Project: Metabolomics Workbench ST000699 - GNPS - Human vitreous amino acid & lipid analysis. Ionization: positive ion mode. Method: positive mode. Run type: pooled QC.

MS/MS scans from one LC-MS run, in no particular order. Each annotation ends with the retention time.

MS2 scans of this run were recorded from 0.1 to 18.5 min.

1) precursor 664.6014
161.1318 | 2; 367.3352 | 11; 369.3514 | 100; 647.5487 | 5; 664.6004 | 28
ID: [M+NH4]+ of CE 18:3, C45H74O2 (rule-based lipid annotation). Elutes at 10.7 min.
Fragment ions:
- 367.3352 C27H43+
- 369.3514 C27H45+
- 664.6004 C45H78NO2+ (precursor)

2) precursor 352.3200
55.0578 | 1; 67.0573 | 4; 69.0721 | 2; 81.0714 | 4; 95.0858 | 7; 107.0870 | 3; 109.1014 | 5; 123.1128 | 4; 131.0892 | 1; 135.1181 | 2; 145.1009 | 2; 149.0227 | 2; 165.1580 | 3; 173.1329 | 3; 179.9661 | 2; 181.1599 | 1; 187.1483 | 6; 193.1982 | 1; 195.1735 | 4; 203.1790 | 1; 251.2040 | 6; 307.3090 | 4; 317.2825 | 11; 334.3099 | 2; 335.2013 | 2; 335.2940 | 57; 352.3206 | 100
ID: Ion formula C22H42NO2+; adduct and structure open. Elutes at 2.1 min.
Fragment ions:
- 95.0858 C7H11+
- 109.1014 C8H13+
- 173.1329 C13H17+
- 187.1483 C14H19+
- 195.1735 C13H23O+
- 317.2825 C22H37O+ (loss of H2O + NH3)
- 335.2940 C22H39O2+ (loss of NH3)
- 352.3206 C22H42NO2+ (precursor)

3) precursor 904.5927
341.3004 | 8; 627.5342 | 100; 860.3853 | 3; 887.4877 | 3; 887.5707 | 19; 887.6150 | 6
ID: Level 3: PI 38:4 | C47H83O13P | [M+NH4]+. Elutes at 6.0 min.
Fragment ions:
- 627.5342 C41H71O4+

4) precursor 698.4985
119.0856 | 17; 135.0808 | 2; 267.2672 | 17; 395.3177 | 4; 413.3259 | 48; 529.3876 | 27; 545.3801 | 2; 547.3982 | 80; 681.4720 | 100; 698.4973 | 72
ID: Tentative composition C42H68NO7+. Elutes at 5.9 min.
Fragment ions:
- 119.0856 C9H11+
- 267.2672 C18H35O+
- 395.3177 C24H43O4+
- 413.3259 C24H45O5+
- 529.3876 C33H53O5+
- 547.3982 C33H55O6+
- 681.4720 C42H65O7+ (loss of NH3)
- 698.4973 C42H68NO7+ (precursor)

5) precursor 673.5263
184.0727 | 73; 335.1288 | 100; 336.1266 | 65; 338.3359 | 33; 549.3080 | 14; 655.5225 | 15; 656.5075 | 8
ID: Level 3: SM 32:2;O2 | C37H73N2O6P | [M+H]+. Sum composition; the individual chains are not resolved. Elutes at 4.5 min.
Fragment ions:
- 184.0727 C5H15NO4P+

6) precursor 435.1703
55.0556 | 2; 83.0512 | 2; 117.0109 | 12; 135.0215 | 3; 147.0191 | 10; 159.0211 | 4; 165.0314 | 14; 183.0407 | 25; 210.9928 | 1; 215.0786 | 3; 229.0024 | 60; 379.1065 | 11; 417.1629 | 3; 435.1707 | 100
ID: C19H33O7P2+; most likely C19H32O7P2 as [M+H]+. No structure assigned. Likely class: Benzene and substituted derivatives. Elutes at 1.9 min.
Fragment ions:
- 135.0215 C4H8O3P+
- 159.0211 C6H8O3P+
- 165.0314 C5H10O4P+
- 229.0024 C5H11O6P2+
- 379.1065 C15H25O7P2+ (loss of C4H8)
- 435.1707 C19H33O7P2+ (precursor)
Structure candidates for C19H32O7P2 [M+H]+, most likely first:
- CC(C)(C)c1ccc(OP2OCC(CO)(COP(O)O)CO2)c(C(C)(C)C)c1 (in silico) (20%)
- other (80%)

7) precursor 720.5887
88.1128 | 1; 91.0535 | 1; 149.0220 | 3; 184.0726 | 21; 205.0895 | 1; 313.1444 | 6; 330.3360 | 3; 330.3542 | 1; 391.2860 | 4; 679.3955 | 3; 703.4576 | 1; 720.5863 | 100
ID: ether phosphatidylcholine; PC O-32:0; C40H82NO7P; [M+H]+. Sum composition; the individual chains are not resolved. Elutes at 7.0 min.
Fragment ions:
- 88.1128 C5H14N+
- 184.0726 C5H15NO4P+
- 330.3360 C20H44NO2+
- 391.2860 C24H39O4+
- 720.5863 C40H83NO7P+ (precursor)

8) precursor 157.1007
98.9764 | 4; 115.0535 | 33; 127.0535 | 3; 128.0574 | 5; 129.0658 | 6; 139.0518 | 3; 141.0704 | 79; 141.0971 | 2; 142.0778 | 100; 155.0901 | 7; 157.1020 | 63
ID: Ion formula C12H13+; adduct and structure open. Elutes at 1.5 min.
Fragment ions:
- 115.0535 C9H7+ (loss of C3H6)
- 141.0704 C11H9+ (loss of CH4)
- 142.0778 C11H10+•
- 157.1020 C12H13+ (precursor)

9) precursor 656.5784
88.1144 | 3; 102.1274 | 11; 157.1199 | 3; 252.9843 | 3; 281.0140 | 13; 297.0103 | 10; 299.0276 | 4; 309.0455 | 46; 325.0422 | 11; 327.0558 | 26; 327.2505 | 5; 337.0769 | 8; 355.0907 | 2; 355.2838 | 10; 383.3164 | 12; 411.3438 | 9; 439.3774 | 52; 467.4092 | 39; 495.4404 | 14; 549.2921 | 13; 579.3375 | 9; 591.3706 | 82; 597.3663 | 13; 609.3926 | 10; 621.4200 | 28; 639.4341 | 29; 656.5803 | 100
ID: Formula only (level 4): ion C39H78NO6+; adduct uncertain. Elutes at 14.3 min.
Fragment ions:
- 102.1274 C6H16N+
- 355.2838 C21H39O4+
- 383.3164 C23H43O4+
- 439.3774 C27H51O4+
- 467.4092 C29H55O4+
- 495.4404 C31H59O4+
- 656.5803 C39H78NO6+ (precursor)

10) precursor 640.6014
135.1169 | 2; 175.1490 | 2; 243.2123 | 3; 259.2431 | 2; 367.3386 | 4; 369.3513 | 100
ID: Level 3: CE 16:1 | C43H74O2 | [M+NH4]+. Elutes at 10.8 min.
Fragment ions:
- 369.3513 C27H45+

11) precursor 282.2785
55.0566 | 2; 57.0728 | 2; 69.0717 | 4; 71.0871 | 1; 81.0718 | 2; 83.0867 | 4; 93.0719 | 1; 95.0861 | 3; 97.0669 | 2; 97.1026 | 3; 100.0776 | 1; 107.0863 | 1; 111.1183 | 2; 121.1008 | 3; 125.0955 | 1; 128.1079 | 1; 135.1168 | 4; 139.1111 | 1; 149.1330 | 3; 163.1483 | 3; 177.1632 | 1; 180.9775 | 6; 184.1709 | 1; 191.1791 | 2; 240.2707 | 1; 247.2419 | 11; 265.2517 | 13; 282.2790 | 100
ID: Ion formula C18H36NO+; adduct and structure open. Likely class: Fatty Acyls. Elutes at 2.7 min.
Fragment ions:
- 95.0861 C7H11+
- 107.0863 C8H11+
- 121.1008 C9H13+
- 125.0955 C8H13O+
- 128.1079 C7H14NO+
- 135.1168 C10H15+
- 139.1111 C9H15O+
- 149.1330 C11H17+
- 247.2419 C18H31+ (loss of H2O + NH3)
- 265.2517 C18H33O+ (loss of NH3)
- 282.2790 C18H36NO+ (precursor)

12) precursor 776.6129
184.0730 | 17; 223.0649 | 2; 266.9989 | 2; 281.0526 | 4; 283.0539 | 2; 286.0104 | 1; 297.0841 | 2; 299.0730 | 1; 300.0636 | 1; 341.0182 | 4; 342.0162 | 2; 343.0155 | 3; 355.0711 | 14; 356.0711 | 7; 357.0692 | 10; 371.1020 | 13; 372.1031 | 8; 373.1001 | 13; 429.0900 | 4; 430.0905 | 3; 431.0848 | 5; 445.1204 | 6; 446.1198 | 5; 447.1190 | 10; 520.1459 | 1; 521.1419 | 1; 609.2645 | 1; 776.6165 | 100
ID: Fragments are those of a phosphatidylcholine. Mass fits PC 35:0, C43H86NO8P, as [M+H]+. Elutes at 7.4 min.
Fragment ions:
- 184.0730 C5H15NO4P+
- 776.6165 C43H87NO8P+ (precursor)

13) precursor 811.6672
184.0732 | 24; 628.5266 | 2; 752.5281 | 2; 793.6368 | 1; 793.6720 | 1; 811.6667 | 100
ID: SM 42:3;O2, C47H91N2O6P, [M+H]+; sphingomyelin by its class-specific fragments. Elutes at 7.3 min.
Fragment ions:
- 184.0732 C5H15NO4P+
- 811.6667 C47H92N2O6P+ (precursor)

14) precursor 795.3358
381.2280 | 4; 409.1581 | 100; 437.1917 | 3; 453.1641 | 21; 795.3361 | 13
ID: Ion formula C44H52NaO12+; adduct and structure open. Elutes at 0.6 min.
Fragment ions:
- 381.2280 C21H33O6+
- 795.3361 C44H52NaO12+ (precursor)
Structure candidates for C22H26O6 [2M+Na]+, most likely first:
- eudesmin, COc1ccc(C2OCC3C(c4ccc(OC)c(OC)c4)OCC23)cc1OC (10%)
- (+)Gomisin-M2, COc1cc2c(c(OC)c1OC)-c1c(cc3c(c1O)OCO3)CC(C)C(C)C2 (4%)
- Schisanhenol B, COc1cc2c(c(O)c1OC)-c1c(cc3c(c1OC)OCO3)CC(C)C(C)C2 (3%)
- other (83%)
